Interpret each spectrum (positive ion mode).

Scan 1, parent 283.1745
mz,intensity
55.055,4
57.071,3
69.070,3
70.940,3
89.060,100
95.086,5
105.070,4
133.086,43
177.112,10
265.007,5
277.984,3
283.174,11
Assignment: Neutral formula C12H26O7 ([M+H]+); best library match Hexaethylene glycol, SMILES OCCOCCOCCOCCOCCOCCO. Class: Organic oxygen compounds > Organooxygen compounds. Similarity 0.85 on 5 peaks. Retention time: 1.5 min.
Peak assignments: 283.174: C12H27O7+ (precursor); 177.112: C8H17O4+ (*CCOCCOCCOCCO); 89.060: C4H9O2+ (*CCOCCO)

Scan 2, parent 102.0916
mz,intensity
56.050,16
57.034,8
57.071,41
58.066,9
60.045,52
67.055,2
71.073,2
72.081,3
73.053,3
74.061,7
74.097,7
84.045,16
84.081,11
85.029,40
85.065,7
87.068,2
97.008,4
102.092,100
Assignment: The ion is C5H12NO+. May be an in-source fragment. Confidence 1.00. Retention time: 1.6 min.
Peak assignments: 102.092: C5H12NO+ (precursor); 85.065: C5H9O+ (loss of NH3); 84.081: C5H10N+ (loss of H2O); 74.097: C4H12N+ (loss of CO); 74.061: C3H8NO+ (loss of C2H4); 72.081: C4H10N+ (loss of CH2O); 67.055: C5H7+ (loss of H2O + NH3); 60.045: C2H6NO+ (loss of C3H6); 58.066: C3H8N+ (loss of C2H4O); 57.071: C4H9+ (loss of CH3NO); 57.034: C3H5O+ (loss of C2H7N); 56.050: C3H6N+ (loss of C2H6O)

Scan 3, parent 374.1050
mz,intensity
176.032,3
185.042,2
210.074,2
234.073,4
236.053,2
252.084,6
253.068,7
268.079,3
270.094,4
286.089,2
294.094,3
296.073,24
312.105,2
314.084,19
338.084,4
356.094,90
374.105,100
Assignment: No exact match. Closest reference: N-acetylneuraminate, CC(=O)NC1C(O)CC(O)(C(=O)O)OC1C(O)C(O)CO ([M+Na]+ 332.0952), shifted by +42.0106 (+C2H2O). (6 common, 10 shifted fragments) Formula C13H21NO10, [M+Na]+. Suggests an acetyl group added. The scaffold is a hypothesis. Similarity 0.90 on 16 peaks. Retention time: 1.6 min.
Peak assignments: 374.105: C13H21NNaO10+ (precursor); 356.094: C13H19NNaO9+ (loss of H2O); 314.084: C11H17NNaO8+ (loss of C2H4O2); 312.105: C12H19NNaO7+ (loss of CH2O3); 296.073: C11H15NNaO7+ (loss of C2H6O3); 294.094: C12H17NNaO6+ (loss of CH4O4); 270.094: C10H17NNaO6+; 268.079: C10H15NNaO6+; 253.068: C10H14NaO6+; 252.084: C10H15NNaO5+; 236.053: C9H11NNaO5+; 210.074: C8H13NNaO4+; 185.042: C6H10NaO5+; 176.032: C7H7NNaO3+

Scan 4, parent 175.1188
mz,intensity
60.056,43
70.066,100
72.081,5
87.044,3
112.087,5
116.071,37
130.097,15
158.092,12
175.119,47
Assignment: Arginine, C6H14N4O2, [M+H]+, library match (level 2). SMILES OC(=O)C(N)CCCNC(=N)N. Class: Carboxylic acids and derivatives. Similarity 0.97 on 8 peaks. Retention time: 1.5 min.
Peak assignments: 175.119: C6H15N4O2+ (precursor); 158.092: C6H12N3O2+ (loss of NH3); 130.097: C5H12N3O+ (loss of CH3NO); 116.071: C5H10NO2+ (*CCCC(N)C(=O)O); 112.087: C5H10N3+ (loss of CH5NO2); 72.081: C4H10N+; 70.066: C4H8N+

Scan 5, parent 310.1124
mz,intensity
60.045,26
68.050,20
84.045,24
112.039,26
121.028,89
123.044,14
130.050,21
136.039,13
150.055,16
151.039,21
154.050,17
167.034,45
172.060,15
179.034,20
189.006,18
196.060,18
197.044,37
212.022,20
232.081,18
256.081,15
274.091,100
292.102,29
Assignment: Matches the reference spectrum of N-acetylneuraminate. Formula C11H19NO9, ion [M+H]+, structure CC(=O)NC1C(O)CC(O)(C(=O)O)OC1C(O)C(O)CO. Alternative with the same formula: Aceneuramic acid (CC(=O)NC(C(O)CC(=O)C(=O)O)C(O)C(O)C(O)CO). Class: Organic oxygen compounds > Organooxygen compounds. Retention time: 1.6 min.
Peak assignments: 292.102: C11H18NO8+ (loss of H2O); 274.091: C11H16NO7+ (loss of 2 H2O); 256.081: C11H14NO6+ (loss of 3 H2O); 232.081: C9H14NO6+ (loss of C2H6O3); 197.044: C9H9O5+; 196.060: C9H10NO4+; 179.034: C9H7O4+; 172.060: C7H10NO4+; 167.034: C8H7O4+; 154.050: C7H8NO3+; 151.039: C8H7O3+; 150.055: C8H8NO2+; 136.039: C7H6NO2+; 130.050: C5H8NO3+; 123.044: C7H7O2+; 121.028: C7H5O2+; 112.039: C5H6NO2+; 84.045: C4H6NO+; 68.050: C4H6N+; 60.045: C2H6NO+

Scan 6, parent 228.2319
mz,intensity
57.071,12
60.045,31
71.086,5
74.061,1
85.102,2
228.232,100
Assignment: Ion C14H30NO+, likely [M+H]+ of C14H29NO; structure open. Confidence 0.93. Retention time: 1.6 min.
Chance of each structure for C14H29NO [M+H]+: N-dodecylacetamide, CCCCCCCCCCCCNC(C)=O 32%; not listed 68%
Peak assignments: 228.232: C14H30NO+ (precursor); 85.102: C6H13+; 71.086: C5H11+; 60.045: C2H6NO+; 57.071: C4H9+

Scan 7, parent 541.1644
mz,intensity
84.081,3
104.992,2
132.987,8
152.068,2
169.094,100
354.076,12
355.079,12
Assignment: Unknown. Retention time: 1.6 min.

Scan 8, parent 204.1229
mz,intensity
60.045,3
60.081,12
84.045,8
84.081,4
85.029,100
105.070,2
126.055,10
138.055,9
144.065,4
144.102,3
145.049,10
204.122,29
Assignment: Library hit: Acetylcarnitine; C9H17NO4; [M+H]+; CC(=O)OC(CC(=O)[O-])C[N+](C)(C)C. Stereochemistry is not determined. Class: Lipids and lipid-like molecules / Fatty Acyls. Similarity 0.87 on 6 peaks. Retention time: 1.6 min.
Peak assignments: 204.122: C9H18NO4+ (precursor); 145.049: C6H9O4+ (loss of C3H9N); 144.102: C7H14NO2+ (loss of C2H4O2); 85.029: C4H5O2+ acylcarnitine marker; 84.081: C5H10N+; 60.081: C3H10N+ protonated trimethylamine

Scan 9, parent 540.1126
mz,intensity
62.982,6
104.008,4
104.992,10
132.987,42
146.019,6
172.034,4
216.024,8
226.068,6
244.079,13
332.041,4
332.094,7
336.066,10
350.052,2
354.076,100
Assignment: Unassigned. Retention time: 1.6 min.

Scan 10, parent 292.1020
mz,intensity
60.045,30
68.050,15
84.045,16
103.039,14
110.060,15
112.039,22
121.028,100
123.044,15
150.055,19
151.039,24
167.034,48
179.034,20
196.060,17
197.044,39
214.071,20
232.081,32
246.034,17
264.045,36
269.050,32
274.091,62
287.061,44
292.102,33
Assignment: The ion is C11H18NO8+. Class: Organooxygen compounds. Confidence 1.00. Retention time: 1.5 min.
Peak assignments: 292.102: C11H18NO8+ (precursor); 274.091: C11H16NO7+ (loss of H2O); 232.081: C9H14NO6+ (loss of C2H4O2); 214.071: C9H12NO5+ (loss of C2H6O3); 197.044: C9H9O5+ (loss of C2H9NO3); 196.060: C9H10NO4+ (loss of C2H8O4); 179.034: C9H7O4+; 167.034: C8H7O4+; 151.039: C8H7O3+; 150.055: C8H8NO2+; 123.044: C7H7O2+; 121.028: C7H5O2+; 112.039: C5H6NO2+; 110.060: C6H8NO+; 103.039: C4H7O3+; 84.045: C4H6NO+; 68.050: C4H6N+; 60.045: C2H6NO+

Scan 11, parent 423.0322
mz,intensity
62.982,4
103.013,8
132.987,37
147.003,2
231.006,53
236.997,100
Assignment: No annotation. Retention time: 1.5 min.

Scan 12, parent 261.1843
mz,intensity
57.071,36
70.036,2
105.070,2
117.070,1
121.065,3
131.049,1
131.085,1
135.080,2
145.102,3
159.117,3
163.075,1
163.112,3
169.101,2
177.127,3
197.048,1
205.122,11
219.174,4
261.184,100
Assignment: Ion C17H25O2+, likely [M+H]+ of C17H24O2; structure open. Confidence 0.95. Retention time: 1.6 min.
Peak assignments: 261.184: C17H25O2+ (precursor); 219.174: C15H23O+ (loss of C2H2O); 205.122: C13H17O2+ (loss of C4H8); 177.127: C12H17O+ (loss of C5H8O); 163.112: C11H15O+ (loss of C6H10O); 159.117: C12H15+; 145.102: C11H13+; 135.080: C9H11O+; 121.065: C8H9O+; 105.070: C8H9+; 57.071: C4H9+

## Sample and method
Acquired on: q-exactive plus
Run type: pooled QC
Title: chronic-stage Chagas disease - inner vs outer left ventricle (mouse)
